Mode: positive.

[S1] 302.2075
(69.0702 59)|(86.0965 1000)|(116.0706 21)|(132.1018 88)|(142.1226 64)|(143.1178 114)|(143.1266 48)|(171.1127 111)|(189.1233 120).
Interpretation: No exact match. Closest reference: Leucylvaline, CC(C)CC(N)C(=O)NC(C(=O)O)C(C)C ([M+H]+ 231.1703), shifted by +71.0371 (+C3H5NO). So [M+H]+ of C14H27N3O4. Treat the relationship as a lead only. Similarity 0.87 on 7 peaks. Observed at 2.6 min.
Peak formulas, by exact mass: m/z 189.1233 C8H17N2O3+ (loss of C6H11NO); m/z 143.1178 C7H15N2O+ (loss of C7H13NO3); m/z 132.1018 C6H14NO2+ (loss of C8H14N2O2); m/z 116.0706 C5H10NO2+ (loss of C9H18N2O2); m/z 86.0965 C5H12N+; m/z 69.0702 C5H9+

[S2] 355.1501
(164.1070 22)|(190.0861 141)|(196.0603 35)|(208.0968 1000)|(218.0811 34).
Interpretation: C16H23N2O7+; most likely C16H22N2O7 as [M+H]+. No structure assigned. Observed at 2.9 min.
Chance of each structure for C16H22N2O7 [M+H]+: CC(C)C(Nc1cc(C(=O)O)ccc1O)C(=O)NC(C(=O)O)C(C)O (in silico), p=18%; something else, p=82%
Peak formulas, by exact mass: m/z 208.0968 C11H14NO3+ (loss of C5H9NO4); m/z 190.0861 C11H12NO2+ (loss of C5H11NO5)

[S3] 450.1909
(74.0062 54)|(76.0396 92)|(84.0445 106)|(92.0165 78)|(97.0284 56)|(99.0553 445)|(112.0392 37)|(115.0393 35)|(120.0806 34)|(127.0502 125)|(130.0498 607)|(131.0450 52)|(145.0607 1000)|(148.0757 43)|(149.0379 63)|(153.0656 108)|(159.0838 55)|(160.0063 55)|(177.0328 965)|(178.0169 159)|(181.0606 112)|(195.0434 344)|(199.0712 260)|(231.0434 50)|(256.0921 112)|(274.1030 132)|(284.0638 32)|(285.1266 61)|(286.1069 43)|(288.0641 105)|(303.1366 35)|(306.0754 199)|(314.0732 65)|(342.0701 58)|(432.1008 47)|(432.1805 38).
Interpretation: C18H32N3O8S+; most likely C18H31N3O8S as [M+H]+. No structure assigned. Observed at 2.7 min.
Peak formulas, by exact mass: m/z 306.0754 C10H16N3O6S+ (loss of C8H16O2); m/z 288.0641 C10H14N3O5S+ (loss of C8H18O3); m/z 285.1266 C13H21N2O3S+ (loss of C5H11NO5); m/z 274.1030 C10H16N3O6+ (loss of C8H16O2S); m/z 256.0921 C10H14N3O5+ (loss of C8H18O3S); m/z 199.0712 C8H11N2O4+; m/z 181.0606 C8H9N2O3+; m/z 178.0169 C5H8NO4S+; m/z 160.0063 C5H6NO3S+; m/z 159.0838 C8H15OS+; m/z 153.0656 C7H9N2O2+; m/z 148.0757 C9H10NO+; m/z 145.0607 C5H9N2O3+; m/z 131.0450 C4H7N2O3+; m/z 130.0498 C5H8NO3+; m/z 127.0502 C5H7N2O2+; m/z 99.0553 C4H7N2O+; m/z 97.0284 C5H5O2+; m/z 92.0165 C2H6NOS+; m/z 84.0445 C4H6NO+; m/z 76.0396 C2H6NO2+; m/z 74.0062 C2H4NS+

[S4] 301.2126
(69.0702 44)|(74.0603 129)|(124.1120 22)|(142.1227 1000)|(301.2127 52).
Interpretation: C15H29N2O4+; most likely C15H28N2O4 as [M+H]+. No structure assigned. Observed at 2.7 min.
Peak formulas, by exact mass: m/z 301.2127 precursor; m/z 142.1227 C8H16NO+ (loss of C7H13NO3); m/z 74.0603 C3H8NO+; m/z 69.0702 C5H9+

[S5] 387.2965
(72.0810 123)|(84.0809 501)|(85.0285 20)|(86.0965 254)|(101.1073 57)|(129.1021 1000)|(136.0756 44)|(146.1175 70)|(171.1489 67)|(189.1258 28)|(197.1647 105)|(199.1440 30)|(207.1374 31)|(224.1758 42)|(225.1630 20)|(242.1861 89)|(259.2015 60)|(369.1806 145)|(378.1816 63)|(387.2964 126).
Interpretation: C19H39N4O4+; most likely C19H38N4O4 as [M+H]+. No structure assigned. Observed at 2.7 min.
Peak formulas, by exact mass: m/z 387.2964 precursor; m/z 259.2015 C13H27N2O3+ (loss of C6H12N2O); m/z 242.1861 C12H24N3O2+ (loss of C7H15NO2); m/z 224.1758 C12H22N3O+ (loss of C7H17NO3); m/z 197.1647 C11H21N2O+ (loss of C8H18N2O3); m/z 171.1489 C9H19N2O+; m/z 146.1175 C7H16NO2+; m/z 136.0756 C8H10NO+; m/z 129.1021 C6H13N2O+; m/z 101.1073 C5H13N2+; m/z 86.0965 C5H12N+; m/z 84.0809 C5H10N+; m/z 72.0810 C4H10N+

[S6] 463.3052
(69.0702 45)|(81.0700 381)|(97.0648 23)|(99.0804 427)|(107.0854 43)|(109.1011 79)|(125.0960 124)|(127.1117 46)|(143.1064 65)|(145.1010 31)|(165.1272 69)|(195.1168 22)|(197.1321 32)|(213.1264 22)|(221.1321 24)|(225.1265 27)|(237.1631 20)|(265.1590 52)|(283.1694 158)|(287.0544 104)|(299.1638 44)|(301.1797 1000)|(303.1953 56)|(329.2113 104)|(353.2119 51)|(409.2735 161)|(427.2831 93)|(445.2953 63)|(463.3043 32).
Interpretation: Level 2: Ecdysterone | C27H44O7 | [M+H-H2O]+ | CC(C)(O)CCC(O)C(C)(O)C1CCC2(O)C3=CC(=O)C4CC(O)C(O)CC4(C)C3CCC12C. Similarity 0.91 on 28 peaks. Observed at 3.1 min.
Peak formulas, by exact mass: m/z 463.3043 precursor; m/z 445.2953 C27H41O5+ (loss of H2O); m/z 427.2831 C27H39O4+ (loss of 2 H2O); m/z 409.2735 C27H37O3+ (loss of 3 H2O); m/z 329.2113 C21H29O3+ (loss of C6H14O3); m/z 303.1953 C19H27O3+ (loss of C8H16O3); m/z 301.1797 C19H25O3+ (loss of C8H18O3); m/z 237.1631 C18H21+; m/z 225.1265 C16H17O+; m/z 197.1321 C15H17+; m/z 145.1010 C11H13+; m/z 143.1064 C8H15O2+; m/z 127.1117 C8H15O+; m/z 125.0960 C8H13O+; m/z 109.1011 C8H13+; m/z 107.0854 C8H11+; m/z 99.0804 C6H11O+; m/z 81.0700 C6H9+; m/z 69.0702 C5H9+

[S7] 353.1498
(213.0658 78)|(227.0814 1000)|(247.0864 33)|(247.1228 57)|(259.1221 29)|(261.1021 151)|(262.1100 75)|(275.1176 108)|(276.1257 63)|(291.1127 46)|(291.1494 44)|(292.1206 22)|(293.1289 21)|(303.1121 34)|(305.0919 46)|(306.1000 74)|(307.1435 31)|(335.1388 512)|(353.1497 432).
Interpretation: C20H21N2O4+; most likely C20H20N2O4 as [M+H]+. No structure assigned. Observed at 2.8 min.
Peak formulas, by exact mass: m/z 353.1497 precursor; m/z 335.1388 C20H19N2O3+ (loss of H2O); m/z 305.0919 C18H13N2O3+ (loss of C2H8O); m/z 291.1494 C19H19N2O+ (loss of CH2O3); m/z 291.1127 C18H15N2O2+ (loss of C2H6O2); m/z 275.1176 C18H15N2O+ (loss of C2H6O3); m/z 261.1021 C17H13N2O+ (loss of C3H8O3); m/z 247.1228 C17H15N2+ (loss of C3H6O4); m/z 227.0814 C13H11N2O2+ (loss of C7H10O2); m/z 213.0658 C12H9N2O2+ (loss of C8H12O2)

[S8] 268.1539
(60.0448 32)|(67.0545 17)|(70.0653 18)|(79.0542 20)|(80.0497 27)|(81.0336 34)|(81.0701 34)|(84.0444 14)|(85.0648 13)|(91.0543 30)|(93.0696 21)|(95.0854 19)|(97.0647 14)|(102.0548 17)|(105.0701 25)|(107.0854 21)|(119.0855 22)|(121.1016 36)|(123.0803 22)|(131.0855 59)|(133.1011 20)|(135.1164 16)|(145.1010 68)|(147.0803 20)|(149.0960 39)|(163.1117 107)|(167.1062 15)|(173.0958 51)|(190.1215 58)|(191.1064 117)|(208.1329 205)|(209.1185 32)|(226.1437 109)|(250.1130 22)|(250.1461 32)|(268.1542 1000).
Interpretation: Best ion formula, uncertain: C14H22NO4+. Observed at 2.9 min.
Peak formulas, by exact mass: m/z 268.1542 precursor; m/z 226.1437 C12H20NO3+ (loss of C2H2O); m/z 208.1329 C12H18NO2+ (loss of C2H4O2); m/z 191.1064 C12H15O2+ (loss of C2H7NO2); m/z 173.0958 C12H13O+ (loss of C2H9NO3); m/z 167.1062 C10H15O2+ (loss of C4H7NO2); m/z 163.1117 C11H15O+ (loss of C3H7NO3); m/z 149.0960 C10H13O+ (loss of C4H9NO3); m/z 147.0803 C10H11O+ (loss of C4H11NO3); m/z 145.1010 C11H13+ (loss of C3H9NO4); m/z 131.0855 C10H11+ (loss of C4H11NO4); m/z 123.0803 C8H11O+ (loss of C6H11NO3); m/z 119.0855 C9H11+ (loss of C5H11NO4); m/z 107.0854 C8H11+ (loss of C6H11NO4); m/z 105.0701 C8H9+ (loss of C6H13NO4); m/z 102.0548 C4H8NO2+ (loss of C10H14O2); m/z 97.0647 C6H9O+ (loss of C8H13NO3); m/z 95.0854 C7H11+ (loss of C7H11NO4); m/z 93.0696 C7H9+ (loss of C7H13NO4); m/z 91.0543 C7H7+ (loss of C7H15NO4); m/z 85.0648 C5H9O+ (loss of C9H13NO3); m/z 84.0444 C4H6NO+ (loss of C10H16O3); m/z 81.0701 C6H9+ (loss of C8H13NO4); m/z 81.0336 C5H5O+ (loss of C9H17NO3); m/z 80.0497 C5H6N+ (loss of C9H16O4); m/z 79.0542 C6H7+ (loss of C8H15NO4); m/z 70.0653 C4H8N+ (loss of C10H14O4); m/z 67.0545 C5H7+; m/z 60.0448 C2H6NO+

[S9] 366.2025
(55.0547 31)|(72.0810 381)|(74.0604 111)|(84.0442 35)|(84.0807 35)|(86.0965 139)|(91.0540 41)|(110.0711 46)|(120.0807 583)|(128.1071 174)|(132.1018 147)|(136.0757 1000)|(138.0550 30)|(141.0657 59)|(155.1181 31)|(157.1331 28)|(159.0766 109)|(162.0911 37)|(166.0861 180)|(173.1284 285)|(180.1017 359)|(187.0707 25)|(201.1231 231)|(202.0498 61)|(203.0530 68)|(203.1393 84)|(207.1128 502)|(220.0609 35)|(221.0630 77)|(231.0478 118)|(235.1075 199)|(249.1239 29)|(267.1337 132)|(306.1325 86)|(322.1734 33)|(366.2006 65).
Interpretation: C18H28N3O5+; most likely C18H27N3O5 as [M+H]+. No structure assigned. Observed at 2.6 min.
Peak formulas, by exact mass: m/z 366.2006 precursor; m/z 306.1325 C16H20NO5+ (loss of C2H8N2); m/z 267.1337 C13H19N2O4+ (loss of C5H9NO); m/z 235.1075 C12H15N2O3+ (loss of C6H13NO2); m/z 207.1128 C11H15N2O2+ (loss of C7H13NO3); m/z 203.1393 C9H19N2O3+ (loss of C9H9NO2); m/z 201.1231 C9H17N2O3+ (loss of C9H11NO2); m/z 180.1017 C10H14NO2+ (loss of C8H14N2O3); m/z 173.1284 C8H17N2O2+ (loss of C10H11NO3); m/z 166.0861 C9H12NO2+; m/z 159.0766 C6H11N2O3+; m/z 141.0657 C6H9N2O2+; m/z 136.0757 C8H10NO+; m/z 132.1018 C6H14NO2+; m/z 128.1071 C7H14NO+; m/z 120.0807 C8H10N+; m/z 110.0711 C5H8N3+; m/z 91.0540 C7H7+; m/z 86.0965 C5H12N+; m/z 74.0604 C3H8NO+; m/z 72.0810 C4H10N+

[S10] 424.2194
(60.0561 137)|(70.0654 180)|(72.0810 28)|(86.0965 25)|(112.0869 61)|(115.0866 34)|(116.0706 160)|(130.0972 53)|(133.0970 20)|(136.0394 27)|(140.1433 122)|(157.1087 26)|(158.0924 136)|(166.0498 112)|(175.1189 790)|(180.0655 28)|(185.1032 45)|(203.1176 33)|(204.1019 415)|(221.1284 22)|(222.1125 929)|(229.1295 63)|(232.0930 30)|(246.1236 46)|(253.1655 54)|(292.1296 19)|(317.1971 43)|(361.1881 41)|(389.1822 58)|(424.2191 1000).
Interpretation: C19H30N5O6+; most likely C19H29N5O6 as [M+H]+. No structure assigned. Observed at 2.9 min.
Peak formulas, by exact mass: m/z 424.2191 precursor; m/z 389.1822 C19H25N4O5+ (loss of H2O + NH3); m/z 317.1971 C17H25N4O2+ (loss of C2H5NO4); m/z 253.1655 C12H21N4O2+ (loss of C7H9NO4); m/z 246.1236 C13H16N3O2+ (loss of C6H14N2O4); m/z 229.1295 C9H17N4O3+ (loss of C10H13NO3); m/z 222.1125 C12H16NO3+; m/z 204.1019 C12H14NO2+; m/z 185.1032 C7H13N4O2+; m/z 175.1189 C6H15N4O2+; m/z 166.0498 C8H8NO3+; m/z 158.0924 C6H12N3O2+; m/z 140.1433 C9H18N+; m/z 130.0972 C5H12N3O+; m/z 116.0706 C5H10NO2+; m/z 112.0869 C5H10N3+; m/z 70.0654 C4H8N+

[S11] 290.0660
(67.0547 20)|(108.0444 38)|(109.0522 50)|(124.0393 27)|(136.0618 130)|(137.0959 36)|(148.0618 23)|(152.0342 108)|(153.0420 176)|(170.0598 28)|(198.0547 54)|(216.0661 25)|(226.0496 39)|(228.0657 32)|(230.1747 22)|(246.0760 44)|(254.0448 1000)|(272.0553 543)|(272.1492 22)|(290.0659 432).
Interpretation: C14H12NO6+; most likely C14H11NO6 as [M+H]+. No structure assigned. Class: Benzene and substituted derivatives. Observed at 3.0 min.
Chance of each structure for C14H11NO6 [M+H]+: 5-(3-carboxy-4-hydroxyanilino)-2-hydroxybenzoic acid, O=C(O)c1cc(Nc2ccc(O)c(C(=O)O)c2)ccc1O, p=18%; something else, p=82%
Peak formulas, by exact mass: m/z 290.0659 precursor; m/z 272.0553 C14H10NO5+ (loss of H2O); m/z 254.0448 C14H8NO4+ (loss of 2 H2O); m/z 246.0760 C13H12NO4+ (loss of CO2); m/z 198.0547 C12H8NO2+ (loss of C2H4O4); m/z 153.0420 C7H7NO3+•; m/z 152.0342 C7H6NO3+ (loss of C7H6O3)

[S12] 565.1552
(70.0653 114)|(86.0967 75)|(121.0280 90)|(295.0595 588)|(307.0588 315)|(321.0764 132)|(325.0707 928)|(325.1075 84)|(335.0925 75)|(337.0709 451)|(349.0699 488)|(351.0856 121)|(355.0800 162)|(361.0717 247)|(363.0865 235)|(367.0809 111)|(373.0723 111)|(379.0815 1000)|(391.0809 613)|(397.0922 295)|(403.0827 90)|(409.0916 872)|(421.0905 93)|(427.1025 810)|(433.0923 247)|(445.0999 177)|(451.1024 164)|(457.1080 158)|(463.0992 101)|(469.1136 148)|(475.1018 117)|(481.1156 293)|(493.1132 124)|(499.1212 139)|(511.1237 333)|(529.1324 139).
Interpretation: Putatively Isoschaftoside (C26H28O14, [M+H]+): O=c1cc(-c2ccc(O)cc2)oc2c(C3OC(CO)C(O)C(O)C3O)c(O)c(C3OCC(O)C(O)C3O)c(O)c12 Could also be Schaftoside (O=c1cc(-c2ccc(O)cc2)oc2c(C3OCC(O)C(O)C3O)c(O)c(C3OC(CO)C(O)C(O)C3O)c(O)c12). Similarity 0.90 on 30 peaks. Observed at 2.8 min.
Peak formulas, by exact mass: m/z 529.1324 C26H25O12+ (loss of 2 H2O); m/z 511.1237 C26H23O11+ (loss of 3 H2O); m/z 493.1132 C26H21O10+ (loss of H8O4); m/z 475.1018 C26H19O9+ (loss of H10O5); m/z 469.1136 C24H21O10+ (loss of C2H8O4); m/z 451.1024 C24H19O9+ (loss of C2H10O5); m/z 433.0923 C24H17O8+ (loss of C2H12O6); m/z 427.1025 C22H19O9+ (loss of C4H10O5); m/z 421.0905 C23H17O8+ (loss of C3H12O6); m/z 397.0922 C21H17O8+ (loss of C5H12O6); m/z 367.0809 C20H15O7+ (loss of C6H14O7); m/z 355.0800 C19H15O7+; m/z 337.0709 C19H13O6+; m/z 325.0707 C18H13O6+; m/z 295.0595 C17H11O5+

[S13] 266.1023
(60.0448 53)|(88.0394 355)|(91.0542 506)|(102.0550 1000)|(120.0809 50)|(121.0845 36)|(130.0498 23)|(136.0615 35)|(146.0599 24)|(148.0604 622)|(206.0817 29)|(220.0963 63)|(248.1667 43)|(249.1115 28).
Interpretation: C13H16NO5+; most likely C13H15NO5 as [M+H]+. No structure assigned. Observed at 2.9 min.
Peak formulas, by exact mass: m/z 220.0963 C12H14NO3+ (loss of CH2O2); m/z 148.0604 C5H10NO4+ (loss of C8H6O); m/z 120.0809 C8H10N+ (loss of C5H6O5); m/z 102.0550 C4H8NO2+ (loss of C9H8O3); m/z 91.0542 C7H7+ (loss of C6H9NO5); m/z 88.0394 C3H6NO2+ (loss of C10H10O3); m/z 60.0448 C2H6NO+

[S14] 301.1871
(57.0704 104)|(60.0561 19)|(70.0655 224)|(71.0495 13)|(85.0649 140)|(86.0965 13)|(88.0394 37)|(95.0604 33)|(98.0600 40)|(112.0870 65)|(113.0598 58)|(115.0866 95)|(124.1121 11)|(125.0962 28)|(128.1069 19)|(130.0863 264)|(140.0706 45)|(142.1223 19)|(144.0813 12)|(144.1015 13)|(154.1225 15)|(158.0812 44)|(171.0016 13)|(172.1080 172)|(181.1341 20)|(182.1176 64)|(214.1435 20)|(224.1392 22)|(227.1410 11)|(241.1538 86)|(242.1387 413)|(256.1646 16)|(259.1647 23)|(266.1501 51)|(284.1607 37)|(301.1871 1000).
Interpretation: C13H25N4O4+; most likely C13H24N4O4 as [M+H]+. No structure assigned. Class: Carboxylic acids and derivatives. Observed at 3.0 min.
Peak formulas, by exact mass: m/z 301.1871 precursor; m/z 284.1607 C13H22N3O4+ (loss of NH3); m/z 266.1501 C13H20N3O3+ (loss of H2O + NH3); m/z 259.1647 C12H23N2O4+ (loss of CH2N2); m/z 242.1387 C12H20NO4+ (loss of CH5N3); m/z 241.1538 C12H21N2O3+ (loss of CH4N2O); m/z 224.1392 C11H18N3O2+ (loss of C2H7NO2); m/z 214.1435 C11H20NO3+ (loss of C2H5N3O); m/z 182.1176 C10H16NO2+ (loss of C3H9N3O2); m/z 181.1341 C10H17N2O+ (loss of C3H8N2O3); m/z 172.1080 C7H14N3O2+ (loss of C6H11NO2); m/z 158.0812 C7H12NO3+ (loss of C6H13N3O); m/z 142.1223 C8H16NO+ (loss of C5H9N3O3); m/z 140.0706 C7H10NO2+ (loss of C6H15N3O2); m/z 130.0863 C6H12NO2+ (loss of C7H13N3O2); m/z 128.1069 C7H14NO+ (loss of C6H11N3O3); m/z 125.0962 C8H13O+ (loss of C5H12N4O3); m/z 115.0866 C5H11N2O+ (loss of C8H14N2O3); m/z 113.0598 C6H9O2+ (loss of C7H16N4O2); m/z 112.0870 C5H10N3+ (loss of C8H15NO4); m/z 98.0600 C5H8NO+; m/z 95.0604 C5H7N2+; m/z 88.0394 C3H6NO2+; m/z 85.0649 C5H9O+; m/z 70.0655 C4H8N+; m/z 57.0704 C4H9+

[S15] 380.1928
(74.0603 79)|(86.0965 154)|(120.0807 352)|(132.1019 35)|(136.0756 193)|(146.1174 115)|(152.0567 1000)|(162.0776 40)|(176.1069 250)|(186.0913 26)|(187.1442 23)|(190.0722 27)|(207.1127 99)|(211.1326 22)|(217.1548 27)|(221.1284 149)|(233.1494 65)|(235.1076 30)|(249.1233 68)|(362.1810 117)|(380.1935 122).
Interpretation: C17H26N5O5+; most likely C17H25N5O5 as [M+H]+. No structure assigned. Observed at 3.1 min.
Peak formulas, by exact mass: m/z 380.1935 precursor; m/z 249.1233 C13H17N2O3+ (loss of C4H9N3O2); m/z 233.1494 C10H21N2O4+ (loss of C7H5N3O); m/z 221.1284 C12H17N2O2+ (loss of C5H9N3O3); m/z 207.1127 C11H15N2O2+ (loss of C6H11N3O3); m/z 176.1069 C11H14NO+; m/z 162.0776 C7H8N5+; m/z 152.0567 C5H6N5O+; m/z 146.1174 C7H16NO2+; m/z 136.0756 C8H10NO+; m/z 120.0807 C8H10N+; m/z 86.0965 C5H12N+; m/z 74.0603 C3H8NO+

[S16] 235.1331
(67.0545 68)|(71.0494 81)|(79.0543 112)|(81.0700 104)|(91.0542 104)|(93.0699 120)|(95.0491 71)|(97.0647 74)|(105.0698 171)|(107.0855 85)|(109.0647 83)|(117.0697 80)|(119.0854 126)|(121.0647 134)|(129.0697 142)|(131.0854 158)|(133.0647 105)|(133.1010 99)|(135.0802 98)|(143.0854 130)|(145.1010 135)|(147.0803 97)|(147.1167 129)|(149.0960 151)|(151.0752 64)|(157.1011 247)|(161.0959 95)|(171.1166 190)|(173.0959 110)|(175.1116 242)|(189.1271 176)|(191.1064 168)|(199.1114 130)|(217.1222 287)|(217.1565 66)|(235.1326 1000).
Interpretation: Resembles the [M+H-2H2O]+ spectrum of Dihydroartemisinin (CC1CCC2C(C)C(O)OC3OC4(C)CCC1C32OO4, m/z 249.1485); the precursor differs by -CH2. Ion formula C14H19O3+. Treat the relationship as a lead only. Observed at 2.9 min.
Peak formulas, by exact mass: m/z 235.1326 precursor; m/z 217.1222 C14H17O2+ (loss of H2O); m/z 199.1114 C14H15O+ (loss of 2 H2O); m/z 191.1064 C12H15O2+ (loss of C2H4O); m/z 189.1271 C13H17O+ (loss of CH2O2); m/z 175.1116 C12H15O+ (loss of C2H4O2); m/z 173.0959 C12H13O+ (loss of C2H6O2); m/z 171.1166 C13H15+ (loss of CH2O2 + H2O); m/z 161.0959 C11H13O+ (loss of C3H6O2); m/z 157.1011 C12H13+ (loss of C2H6O3); m/z 151.0752 C9H11O2+ (loss of C5H8O); m/z 149.0960 C10H13O+ (loss of C4H6O2); m/z 147.0803 C10H11O+ (loss of C4H8O2); m/z 145.1010 C11H13+ (loss of C3H6O3); m/z 143.0854 C11H11+ (loss of C3H8O3); m/z 135.0802 C9H11O+ (loss of C5H8O2); m/z 133.0647 C9H9O+ (loss of C5H10O2); m/z 131.0854 C10H11+ (loss of C4H8O3); m/z 129.0697 C10H9+ (loss of C4H10O3); m/z 121.0647 C8H9O+ (loss of C6H10O2); m/z 119.0854 C9H11+ (loss of C5H8O3); m/z 117.0697 C9H9+ (loss of C5H10O3); m/z 109.0647 C7H9O+ (loss of C7H10O2); m/z 107.0855 C8H11+ (loss of C6H8O3); m/z 105.0698 C8H9+ (loss of C6H10O3); m/z 97.0647 C6H9O+ (loss of C8H10O2); m/z 95.0491 C6H7O+ (loss of C8H12O2); m/z 93.0699 C7H9+ (loss of C7H10O3); m/z 91.0542 C7H7+ (loss of C7H12O3); m/z 81.0700 C6H9+ (loss of C8H10O3); m/z 79.0543 C6H7+ (loss of C8H12O3); m/z 71.0494 C4H7O+ (loss of C10H12O2); m/z 67.0545 C5H7+ (loss of C9H12O3)

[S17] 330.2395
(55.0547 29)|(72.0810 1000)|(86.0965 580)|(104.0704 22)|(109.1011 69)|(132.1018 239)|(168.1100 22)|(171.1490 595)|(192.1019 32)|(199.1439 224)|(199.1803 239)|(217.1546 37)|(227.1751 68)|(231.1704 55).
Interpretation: C16H32N3O4+; most likely C16H31N3O4 as [M+H]+. No structure assigned. Observed at 2.8 min.
Peak formulas, by exact mass: m/z 231.1704 C11H23N2O3+ (loss of C5H9NO); m/z 227.1751 C12H23N2O2+ (loss of C4H9NO2); m/z 199.1803 C11H23N2O+ (loss of C5H9NO3); m/z 199.1439 C10H19N2O2+ (loss of C6H13NO2); m/z 171.1490 C9H19N2O+ (loss of C7H13NO3); m/z 132.1018 C6H14NO2+ (loss of C10H18N2O2); m/z 109.1011 C8H13+; m/z 86.0965 C5H12N+; m/z 72.0810 C4H10N+

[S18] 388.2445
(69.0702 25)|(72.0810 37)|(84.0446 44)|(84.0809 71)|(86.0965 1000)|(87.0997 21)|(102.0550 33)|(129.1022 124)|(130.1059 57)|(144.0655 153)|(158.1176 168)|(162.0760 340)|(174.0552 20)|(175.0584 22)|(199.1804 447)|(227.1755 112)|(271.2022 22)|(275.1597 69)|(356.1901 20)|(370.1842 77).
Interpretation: C18H34N3O6+; most likely C18H33N3O6 as [M+H]+. No structure assigned. Observed at 2.6 min.
Peak formulas, by exact mass: m/z 275.1597 C12H23N2O5+ (loss of C6H11NO); m/z 227.1755 C12H23N2O2+ (loss of C6H11NO4); m/z 199.1804 C11H23N2O+ (loss of C7H11NO5); m/z 162.0760 C6H12NO4+; m/z 158.1176 C8H16NO2+; m/z 144.0655 C6H10NO3+; m/z 129.1022 C6H13N2O+; m/z 86.0965 C5H12N+; m/z 84.0809 C5H10N+; m/z 84.0446 C4H6NO+

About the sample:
Source given for the study: environmental samples
Mass spectrometer: Q Exactive
Sample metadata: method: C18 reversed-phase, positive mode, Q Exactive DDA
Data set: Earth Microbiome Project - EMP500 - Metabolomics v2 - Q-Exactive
